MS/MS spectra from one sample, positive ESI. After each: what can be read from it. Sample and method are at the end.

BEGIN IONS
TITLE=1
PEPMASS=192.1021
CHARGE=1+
192.1021 100 precursor
150.0916 48 C9H12NO+
134.0602 31 C8H8NO+
149.0829 28 C9H11NO+•
108.0810 15 C7H10N+
135.0432 15 C8H7O2+
107.0732 12 C7H9N+•
151.0960 7
107.0499 4
174.0906 3 C11H12NO+
END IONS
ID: Composition C11H14NO2+; not identified further. Confidence 1.00. RT = 189 s

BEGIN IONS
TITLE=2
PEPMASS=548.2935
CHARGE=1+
201.1237 100 C9H17N2O3+
229.1187 28 C10H17N2O4+
189.0863 24 C7H13N2O4+
161.0911 19 C6H13N2O3+
219.1341 15 C9H19N2O4+
320.1818 14 C13H26N3O6+
312.1564 11 C16H24O6+•
202.1260 10
330.1659 9 C14H24N3O6+
284.1606 9 C13H22N3O4+
END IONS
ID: C23H42N5O10+; most likely C23H41N5O10 as [M+H]+. No structure assigned. Confidence 0.99. RT = 212 s

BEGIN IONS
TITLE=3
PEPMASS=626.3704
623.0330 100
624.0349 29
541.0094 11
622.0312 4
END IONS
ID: Unknown. RT = 214 s

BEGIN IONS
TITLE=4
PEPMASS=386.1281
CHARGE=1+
229.1086 100 C12H13N4O+
386.1276 67 precursor
230.1153 52 C12H14N4O+•
231.1245 45
215.0931 10 C11H11N4O+
320.1543 9
125.0583 7
156.0134 7
232.1252 6
106.0652 6 C7H8N+
END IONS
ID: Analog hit: Sulfapyrazole | Cc1cc(NS(=O)(=O)c2ccc(N)cc2)n(-c2ccccc2)n1 | [M+H]+ | delta +57.0215 | +C2H3NO. That gives C18H19N5O3S ([M+H]+). The scaffold is a hypothesis. RT = 336 s

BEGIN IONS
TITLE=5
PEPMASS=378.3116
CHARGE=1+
305.2942 100 C20H37N2+
378.3112 77 precursor
332.3067 51
306.2989 23
334.3186 23
95.0603 17 C5H7N2+
333.3080 15
303.2807 5
317.3001 4
121.0763 4 C7H9N2+
END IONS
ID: C22H40N3O2+; most likely C22H39N3O2 as [M+H]+. No structure assigned. Class: Carboxylic acids and derivatives. Confidence 0.97. RT = 348 s.
Structure candidates for C22H39N3O2 [M+H]+, most likely first: CCCCCCCCCCCCCCCC1NC(C(=O)O)Cc2[nH]cnc21 (in silico) 19% | something else 81%

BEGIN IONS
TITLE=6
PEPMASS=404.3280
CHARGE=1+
404.3267 100 precursor
331.3113 84 C22H39N2+
358.3198 58 C23H40N3+
360.3343 19
332.3151 16
95.0596 8 C5H7N2+
359.3287 7
343.3053 6
341.3040 5
END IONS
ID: C24H42N3O2+; most likely C24H41N3O2 as [M+H]+. No structure assigned. Class: Carboxylic acids and derivatives. Confidence 0.97. RT = 359 s.
Structure candidates for C24H41N3O2 [M+H]+, most likely first: CCCCCCCCC=CCCCCCCCC1NC(C(=O)O)Cc2[nH]cnc21 (in silico) 20% | something else 80%

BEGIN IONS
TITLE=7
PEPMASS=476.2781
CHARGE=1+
335.2578 100 C21H35O3+
304.2645 22
336.2619 19
121.0995 9
95.0867 7
155.0135 6
93.0693 6 C7H9+
98.9854 6
305.2665 5
81.0703 5 C6H9+
END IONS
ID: Lipid: LPE 18:3 (C23H42NO7P, [M+H]+). RT = 371 s

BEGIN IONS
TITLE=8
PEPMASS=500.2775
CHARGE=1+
359.2583 100 C23H35O3+
328.2639 42 C22H34NO+
360.2638 23
131.0859 22 C10H11+
119.0851 20 C9H11+
133.1001 18 C10H13+
145.1011 17 C11H13+
93.0698 15 C7H9+
329.2632 15
173.0220 15
END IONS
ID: LPE 20:5, C25H42NO7P, [M+H]+; lysophosphatidylethanolamine by its class-specific fragments. The chain is known only by its carbons and double bonds. RT = 373 s

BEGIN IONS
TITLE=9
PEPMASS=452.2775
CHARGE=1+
311.2585 100 C19H35O3+
312.2621 21
184.0722 16 C5H15NO4P+
280.2632 15 C18H34NO+
104.1075 10 C5H14NO+
125.0004 7 C2H6O4P+
155.0110 4 C3H8O5P+
281.2710 4
END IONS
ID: Composition C21H43NO7P+; not identified further. Confidence 1.00. RT = 376 s

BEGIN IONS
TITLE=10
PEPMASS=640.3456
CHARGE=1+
337.2745 100
188.0919 56 C8H14NO4+
556.3032 38 C28H47NO8P+
152.0713 24
338.2780 23
206.1026 14 C8H16NO5+
538.2917 14 C28H45NO7P+
557.3080 13
604.3240 12 C29H51NO10P+
140.0704 11 C7H10NO2+
END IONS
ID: C29H55NO12P+; most likely C29H54NO12P as [M+H]+. No structure assigned. Confidence 0.98. RT = 380 s.
Structure candidates for C29H54NO12P [M+H]+, most likely first: CCCCCC=CCC=CCCCCCCCC(=O)OCC(O)COP(=O)(O)OCCNCC1(O)OCC(O)C(O)C1O 44% | CCCCCC=CCC=CCCCCCCCC(=O)OC(CO)COP(=O)(O)OCCNCC1(O)OCC(O)C(O)C1O 27% | Hexosyl LPE 18:2, CCCCCC=CCC=CCCCCCCCC(=O)OC(CO)COP(=O)(O)OCCNC1OC(CO)C(O)C(O)C1O 6% | something else 23%

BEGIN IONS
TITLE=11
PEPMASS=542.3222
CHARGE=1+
184.0734 100
483.2490 77 C23H41NaO7P+
104.1069 49 C5H14NO+
484.2518 22
542.3220 13 precursor
146.9817 13 C2H5NaO4P+
337.2741 9 C21H37O3+
86.0962 7 C5H12N+
124.9995 5
185.0768 5
END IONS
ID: Composition C26H50NNaO7P+; not identified further. Confidence 0.97. RT = 391 s

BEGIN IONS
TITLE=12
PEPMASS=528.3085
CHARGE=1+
387.2889 100 C25H39O3+
388.2931 29
356.2962 26
131.0850 10 C10H11+
133.1002 8 C10H13+
98.9834 7 H4O4P+
357.2994 7
107.0849 7 C8H11+
93.0695 7 C7H9+
216.0629 7 C5H15NO6P+
END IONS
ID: lysophosphatidylethanolamine; LPE 22:5; C27H46NO7P; [M+H]+. RT = 399 s

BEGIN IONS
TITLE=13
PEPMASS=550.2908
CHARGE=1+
507.2483 100 C25H41NaO7P+
184.0738 91
508.2538 33
185.0759 23
489.2365 18 C25H39NaO6P+
550.2912 16 precursor
195.0025 13 C3H9NaO6P+
505.2026 12
387.2911 12
120.9659 10
END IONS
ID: Composition C27H46NNaO7P+; not identified further. Class: Glycerophospholipids. Confidence 0.98. RT = 400 s

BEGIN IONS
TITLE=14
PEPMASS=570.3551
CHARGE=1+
184.0733 100 C5H15NO4P+
570.3558 27 precursor
104.1068 25 C5H14NO+
185.0768 6
124.9996 4 C2H6O4P+
552.3453 4 C30H51NO6P+
END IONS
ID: Level 3: LPC 22:5 | C30H52NO7P | [M+H]+. RT = 401 s

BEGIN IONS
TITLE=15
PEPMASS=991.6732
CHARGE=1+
496.3408 100 C31H46NO4+
497.3449 26
184.0737 16 C5H15NO4P+
991.6750 15 precursor
104.1069 13 C5H14NO+
498.3480 5
END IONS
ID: Composition C48H101N2O14P2+; not identified further. Confidence 0.98. RT = 405 s

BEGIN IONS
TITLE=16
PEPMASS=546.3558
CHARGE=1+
184.0733 100 C5H15NO4P+
104.1065 26 C5H14NO+
546.3558 23 precursor
185.0762 6
124.9994 6 C2H6O4P+
86.0967 4 C5H12N+
528.3467 4
END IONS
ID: Fragments are those of a lysophosphatidylcholine. Mass fits LPC 20:3, C28H52NO7P, as [M+H]+. RT = 405 s

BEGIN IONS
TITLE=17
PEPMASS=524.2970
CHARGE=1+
184.0735 100 C5H15NO4P+
339.2897 26 C21H39O3+
522.3552 18
104.1062 16 C5H14NO+
463.2184 6
340.2936 5
173.0222 4
504.3453 4
END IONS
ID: [M+H]+ of LPS 18:1, C24H46NO9P. Confidence 0.96. RT = 411 s

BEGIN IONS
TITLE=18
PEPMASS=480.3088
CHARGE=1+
104.1067 100 C5H14NO+
184.0733 94 C5H15NO4P+
339.2900 82 C21H39O3+
124.9996 27 C2H6O4P+
340.2928 23
308.2952 14 C20H38NO+
86.0965 14 C5H12N+
155.0102 5 C3H8O5P+
105.1105 5
185.0765 5
END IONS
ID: Composition C23H47NO7P+; not identified further. Confidence 1.00. RT = 412 s

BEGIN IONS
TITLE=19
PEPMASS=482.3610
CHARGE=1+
104.1067 100 C5H14NO+
184.0735 99 C5H15NO4P+
482.3616 65 precursor
124.9996 29 C2H6O4P+
86.0965 16 C5H12N+
105.1101 8
185.0762 6
480.3465 4
END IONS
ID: [M+H]+ of LPC O-16:0, C24H52NO6P; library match, given at the level the spectrum supports. The spectrum gives chain length, not branching or attachment site. RT = 414 s

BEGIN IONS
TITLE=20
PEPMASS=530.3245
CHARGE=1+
389.3054 100 C25H41O3+
390.3085 29
358.3115 23
119.0852 8 C9H11+
216.0629 7 C5H15NO6P+
173.0210 7 C3H10O6P+
359.3142 6
95.0850 6 C7H11+
105.0699 5 C8H9+
133.1014 5 C10H13+
END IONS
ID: Lipid: LPE 22:4 (C27H48NO7P, [M+H]+). Double-bond position and branching are not determined. RT = 417 s

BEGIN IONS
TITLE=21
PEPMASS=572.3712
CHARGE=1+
184.0735 100 C5H15NO4P+
572.3722 33 precursor
104.1068 27 C5H14NO+
185.0765 6
554.3610 6 C30H53NO6P+
124.9998 4 C2H6O4P+
END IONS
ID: lysophosphatidylcholine; LPC 22:4; C30H54NO7P; [M+H]+. The chain is known only by its carbons and double bonds. RT = 419 s

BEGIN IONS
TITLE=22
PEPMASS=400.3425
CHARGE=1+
400.3413 100 precursor
85.0282 94 C4H5O2+
341.2700 27
144.1019 20 C7H14NO2+
329.1990 16
311.1861 13
283.2599 9
342.2732 8
239.2342 6
337.2040 6
END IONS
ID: [M+H]+ of CAR 16:0, C23H45NO4 (rule-based lipid annotation). The spectrum gives chain length, not branching or attachment site. RT = 423 s

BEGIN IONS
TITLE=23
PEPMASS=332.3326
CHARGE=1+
240.2677 100 C16H34N+
332.3317 81 precursor
91.0544 75 C7H7+
241.2732 11
227.2012 11
92.0578 9
123.0901 7
240.2111 5
END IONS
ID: [M]+ of C23H42N: Benzyl-dimethyl-tetradecylammonium, CCCCCCCCCCCCCC[N+](C)(C)Cc1ccccc1, or an isomer much like it. Confidence 0.96. RT = 435 s.
Structure candidates for C23H42N [M]+, most likely first: Benzyl-dimethyl-tetradecylammonium, CCCCCCCCCCCCCC[N+](C)(C)Cc1ccccc1 96% | something else 4%

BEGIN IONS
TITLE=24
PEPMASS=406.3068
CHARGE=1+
360.3016 100 C22H38N3O+
406.3069 31 precursor
361.3050 24
152.0822 11 C7H10N3O+
150.0658 7 C7H8N3O+
126.0661 6 C5H8N3O+
362.3116 5
END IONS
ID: C23H40N3O3+; most likely C23H39N3O3 as [M+H]+. No structure assigned. Confidence 0.92. RT = 441 s

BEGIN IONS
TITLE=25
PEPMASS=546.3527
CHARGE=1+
487.2806 100
104.1070 48 C5H14NO+
488.2811 25
184.0740 20
341.3062 13 C24H39N+•
546.3565 13 precursor
146.9825 12
487.2263 5
342.3117 5
489.2912 4
END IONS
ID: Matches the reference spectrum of LPC 18:0: C26H54NO7P, ion [M+Na]+. The spectrum gives chain length, not branching or attachment site. RT = 442 s

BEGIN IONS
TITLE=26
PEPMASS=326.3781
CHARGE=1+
326.3777 100 precursor
186.2216 17 C12H28N+
187.2265 3
184.2055 2 C12H26N+
END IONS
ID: [M]+ of C22H48N: Didecyl-dimethylammonium, CCCCCCCCCC[N+](C)(C)CCCCCCCCCC, or an isomer much like it. Confidence 0.96. RT = 454 s.
Structure candidates for C22H48N [M]+, most likely first: Didecyl-dimethylammonium, CCCCCCCCCC[N+](C)(C)CCCCCCCCCC 96% | something else 4%

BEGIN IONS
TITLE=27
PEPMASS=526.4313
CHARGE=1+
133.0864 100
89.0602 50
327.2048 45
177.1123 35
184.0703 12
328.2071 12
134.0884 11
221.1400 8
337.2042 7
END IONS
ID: C27H60NO8+; most likely C27H56O8 as [M+NH4]+. No structure assigned. Class: Organooxygen compounds. Confidence 0.96. RT = 470 s.
Structure candidates for C27H56O8 [M+NH4]+, most likely first: CCCCCCCCCCCCCOCCOCCOCCOCCOCCOCCOCCO 19% | CCCCCCCCCCCC(C)OCCOCCOCCOCCOCCOCCOCCO (in silico) 10% | something else 71%

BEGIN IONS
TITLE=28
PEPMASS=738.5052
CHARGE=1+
433.2323 100 C19H39NaO7P+
306.2803 39
738.5083 18 precursor
313.2754 17 C22H35N+•
434.2343 16
426.2418 13
337.2736 11 C21H37O3+
308.2942 11 C20H38NO+
307.2821 10
120.9660 10
END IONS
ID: [M+Na]+ of C39H74NO8P: LNAPE 16:0/N-18:2, CCCCCC=CCC=CCCCCCCCC(=O)NCCOP(=O)(O)OCC(O)COC(=O)CCCCCCCCCCCCCCC, or an isomer much like it. Confidence 0.93. RT = 477 s.
Structure candidates for C39H74NO8P [M+Na]+, most likely first: LNAPE 16:0/N-18:2, CCCCCC=CCC=CCCCCCCCC(=O)NCCOP(=O)(O)OCC(O)COC(=O)CCCCCCCCCCCCCCC 39% | something else 61%

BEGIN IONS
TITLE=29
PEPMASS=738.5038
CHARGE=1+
433.2327 100
306.2795 31 C20H36NO+
434.2364 27
308.2947 18 C20H38NO+
738.5041 15 precursor
313.2733 12 C19H37O3+
307.2819 8
120.9668 6
415.2234 6 C21H36O6P+
426.2415 6
END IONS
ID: [M+Na]+ of C39H74NO8P: LNAPE 16:0/N-18:2, CCCCCC=CCC=CCCCCCCCC(=O)NCCOP(=O)(O)OCC(O)COC(=O)CCCCCCCCCCCCCCC, or an isomer much like it. Confidence 0.94. RT = 509 s.
Structure candidates for C39H74NO8P [M+Na]+, most likely first: LNAPE 16:0/N-18:2, CCCCCC=CCC=CCCCCCCCC(=O)NCCOP(=O)(O)OCC(O)COC(=O)CCCCCCCCCCCCCCC 39% | something else 61%

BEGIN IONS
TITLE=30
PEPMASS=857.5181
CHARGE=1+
283.0190 100 C6H13NaO9P+
857.5180 34 precursor
575.5049 17
576.5082 13
284.0225 9
597.4866 6 C39H65O4+
599.5046 4
END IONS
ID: C43H79NaO13P+; most likely C43H79O13P as [M+Na]+. No structure assigned. Confidence 0.98. RT = 512 s

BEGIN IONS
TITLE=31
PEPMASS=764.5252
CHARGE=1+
457.2334 100 C23H38O7P+
459.2491 63 C23H40O7P+
184.0742 52
337.2766 51 C24H35N+•
313.2751 50 C22H35N+•
460.2555 23
764.5233 22 precursor
761.4920 22
433.2322 18
185.0775 16
END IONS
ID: Level 4: C43H75NO8P+. RT = 536 s

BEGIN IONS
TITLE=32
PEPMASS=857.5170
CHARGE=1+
283.0188 100 C6H13NaO9P+
857.5191 28 precursor
575.5062 18
576.5091 12
601.5231 9
284.0219 6
597.4854 5
602.5227 4
END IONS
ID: C43H79NaO13P+; most likely C43H79O13P as [M+Na]+. No structure assigned. Class: Glycerophospholipids. Confidence 0.99. RT = 543 s

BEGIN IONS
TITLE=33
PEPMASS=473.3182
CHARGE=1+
361.1929 100 C21H30O3P+
305.1307 45
362.1971 23
417.2581 20
249.0670 18 C13H14O3P+
306.1351 9
418.2609 8
END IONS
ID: C29H46O3P+; most likely C29H45O3P as [M+H]+. No structure assigned. Confidence 0.94. RT = 567 s.
Structure candidates for C29H45O3P [M+H]+, most likely first: CC(C)(C)c1ccc(OP(C)(=O)Oc2ccc(C(C)(C)C)cc2C(C)(C)C)c(C(C)(C)C)c1 25% | bis(2,4-ditert-butylphenyl) methyl phosphite, COP(Oc1ccc(C(C)(C)C)cc1C(C)(C)C)Oc1ccc(C(C)(C)C)cc1C(C)(C)C 14% | Cc1cc(C(C)(C)C)c(OP(O)Oc2ccc(C(C)(C)C)cc2C(C)(C)C)c(C(C)(C)C)c1 11% | something else 50%

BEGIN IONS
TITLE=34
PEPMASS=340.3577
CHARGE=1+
340.3573 100 precursor
88.0749 10 C4H10NO+
338.3402 3
END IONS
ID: C22H46NO+; most likely C22H45NO as [M+H]+. No structure assigned. Confidence 0.93. RT = 580 s.
Structure candidates for C22H45NO [M+H]+, most likely first: 4-octadecylmorpholine, CCCCCCCCCCCCCCCCCCN1CCOCC1 15% | N-octadecylbutanamide, CCCCCCCCCCCCCCCCCCNC(=O)CCC 4% | something else 81%

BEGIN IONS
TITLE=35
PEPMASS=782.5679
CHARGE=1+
184.0732 100
782.5681 49 precursor
146.9817 39 C2H5NaO4P+
723.4951 31
599.4988 29 C37H68NaO4+
577.5220 11 C40H67NO+•
724.4987 11
600.5035 10
578.5255 7
226.9509 6
END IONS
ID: Composition C42H82NNaO8P+; not identified further. Confidence 0.97. RT = 730 s

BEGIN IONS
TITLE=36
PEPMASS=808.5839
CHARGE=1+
808.5861 100 precursor
146.9814 80 C2H5NaO4P+
749.5092 61 C41H75NaO8P+
625.5179 52 C41H69O4+
603.5328 27
750.5122 22
626.5193 21
226.9518 20
604.5385 13
751.5233 8
END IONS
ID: [M+Na]+ of C44H84NO8P. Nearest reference: PC 36:2; the fit is partial. RT = 730 s

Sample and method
Source given for the study: food metagenome
MS platform: maXis
Preparation in this study: Foods extracted in ethanol; C18 reversed-phase UHPLC on a Bruker maXis Impact, positive polarity LC-MS/MS.
Extract: ethanol
Dose: 10x dilution
Material: food
Method: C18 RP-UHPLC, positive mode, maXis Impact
Data set: FOOD Project - Plate 1
MassIVE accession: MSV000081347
